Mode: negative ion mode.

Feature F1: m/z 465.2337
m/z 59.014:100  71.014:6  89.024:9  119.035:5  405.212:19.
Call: Ion formula C21H37O11-; adduct and structure open. (p = 0.99). Collision energy 27.5.

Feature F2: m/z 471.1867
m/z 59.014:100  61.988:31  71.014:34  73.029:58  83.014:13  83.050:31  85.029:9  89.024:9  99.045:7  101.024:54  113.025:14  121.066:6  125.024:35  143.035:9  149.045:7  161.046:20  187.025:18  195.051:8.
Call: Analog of Rosarin (OCC1OC(OCC2OC(OCC=Cc3ccccc3)C(O)C(O)C2O)C(O)C1O); mass difference +44.0262, +C2H4O. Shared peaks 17, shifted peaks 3. So [M-H]- of C22H32O11. The link is tentative. Collision energy 27.5.

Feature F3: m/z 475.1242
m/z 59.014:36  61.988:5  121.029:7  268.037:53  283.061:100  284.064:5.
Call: Ion formula C23H23O11-; adduct and structure open. (p = 0.98). Collision energy 27.5.

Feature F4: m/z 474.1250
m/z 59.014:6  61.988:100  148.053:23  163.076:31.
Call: Precursor ion composition C19H24NO13-; no structure assigned. Collision energy 27.5.

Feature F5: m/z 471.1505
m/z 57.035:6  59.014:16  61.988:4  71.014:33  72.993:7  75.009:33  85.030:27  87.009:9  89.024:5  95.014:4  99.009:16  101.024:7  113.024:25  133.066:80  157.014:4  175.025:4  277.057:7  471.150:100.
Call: Ion C21H27O12-, likely [M-H]- of C21H28O12; structure open. Class: Organooxygen compounds. (p = 0.99). Collision energy 27.5.

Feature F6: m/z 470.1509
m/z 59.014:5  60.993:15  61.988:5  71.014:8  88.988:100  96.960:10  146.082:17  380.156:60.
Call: Level 4: C17H28NO14-. Collision energy 27.5.

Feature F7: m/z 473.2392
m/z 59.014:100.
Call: Tentative composition C23H37O10-. (p = 0.51). Collision energy 27.5.

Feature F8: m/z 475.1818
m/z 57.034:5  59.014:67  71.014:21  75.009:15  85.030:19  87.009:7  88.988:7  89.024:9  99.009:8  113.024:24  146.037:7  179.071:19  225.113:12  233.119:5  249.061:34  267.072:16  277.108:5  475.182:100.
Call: Ion formula C21H31O12-; adduct and structure open. (p = 1.00). Collision energy 27.5.

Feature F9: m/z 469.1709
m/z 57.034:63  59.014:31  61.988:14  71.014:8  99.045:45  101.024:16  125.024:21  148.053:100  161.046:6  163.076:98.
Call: Ion formula C22H29O11-; adduct and structure open. (p = 1.00). Collision energy 27.5.

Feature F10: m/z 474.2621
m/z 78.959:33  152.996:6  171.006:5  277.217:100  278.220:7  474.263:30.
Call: Level 3: LPE 18:3 | C23H42NO7P | [M-H]-. Collision energy 27.5.

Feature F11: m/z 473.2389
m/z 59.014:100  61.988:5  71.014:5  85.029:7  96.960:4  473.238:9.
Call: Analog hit: Geranyl 6-O-alpha-L-arabinofuranosyl-beta-D-glucopyranoside | CC(C)=CCCC(C)=CCOC1OC(COC2OC(CO)C(O)C2O)C(O)C(O)C1O | [M-H]- | delta +26.0157 | +C2H2. (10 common, 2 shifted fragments) So [M-H]- of C23H38O10. Most simply C2H2 more (two carbons and a double bond), position undetermined. The link is tentative. Collision energy 27.5.

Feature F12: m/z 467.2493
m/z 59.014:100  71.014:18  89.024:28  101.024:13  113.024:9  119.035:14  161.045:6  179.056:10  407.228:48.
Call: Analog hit: a known compound | CC(O)C=CC1C(C)C(OC2OC(CO)C(O)C(O)C2O)C(O)CC1(C)C | [M+CH3COO]- | delta +18.0106 | +H2O. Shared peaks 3, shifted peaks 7. That gives C21H39O11-. The link is tentative. Collision energy 27.5.

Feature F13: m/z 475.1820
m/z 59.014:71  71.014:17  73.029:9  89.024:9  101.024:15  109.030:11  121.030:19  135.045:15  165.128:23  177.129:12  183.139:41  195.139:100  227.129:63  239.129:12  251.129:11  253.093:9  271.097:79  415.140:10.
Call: Ion C21H31O12-, likely [M-H]- of C21H32O12; structure open. (p = 0.92). Collision energy 27.5.

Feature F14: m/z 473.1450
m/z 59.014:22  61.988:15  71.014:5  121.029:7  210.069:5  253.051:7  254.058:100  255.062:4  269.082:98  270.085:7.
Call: Ion formula C24H25O10-; adduct and structure open. (p = 0.99). Collision energy 27.5.

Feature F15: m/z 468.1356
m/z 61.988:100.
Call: Level 4: C17H26NO14-. Collision energy 27.5.

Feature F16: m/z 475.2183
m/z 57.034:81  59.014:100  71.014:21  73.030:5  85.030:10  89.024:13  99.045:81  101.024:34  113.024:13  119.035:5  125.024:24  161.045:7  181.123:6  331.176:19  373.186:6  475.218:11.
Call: Ion C22H35O11-, likely [M-H]- of C22H36O11; structure open. (p = 0.99). Collision energy 27.5.

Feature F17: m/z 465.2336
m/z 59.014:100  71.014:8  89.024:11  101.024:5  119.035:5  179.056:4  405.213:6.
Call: Ion formula C21H37O11-; adduct and structure open. (p = 0.99). Collision energy 27.5.

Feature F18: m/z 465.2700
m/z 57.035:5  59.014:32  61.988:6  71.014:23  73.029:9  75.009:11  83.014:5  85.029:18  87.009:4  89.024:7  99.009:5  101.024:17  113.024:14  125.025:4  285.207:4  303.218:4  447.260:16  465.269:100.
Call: Ion formula C22H41O10-; adduct and structure open. (p = 1.00). Collision energy 27.5.

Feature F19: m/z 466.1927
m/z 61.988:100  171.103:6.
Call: Level 4: C19H32NO12-. Collision energy 27.5.

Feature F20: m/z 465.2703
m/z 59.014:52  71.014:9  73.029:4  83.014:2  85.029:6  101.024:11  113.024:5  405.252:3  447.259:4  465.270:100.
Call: Ion C22H41O10-, likely [M-H]- of C22H42O10; structure open. (p = 0.99). Collision energy 27.5.

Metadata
Source given for the study: Robinia pseudoacacia
Acquired on: Q Exactive
Title: Reference metabolome of Robinia pseudoacacia, several tissues, redundant spectra removed
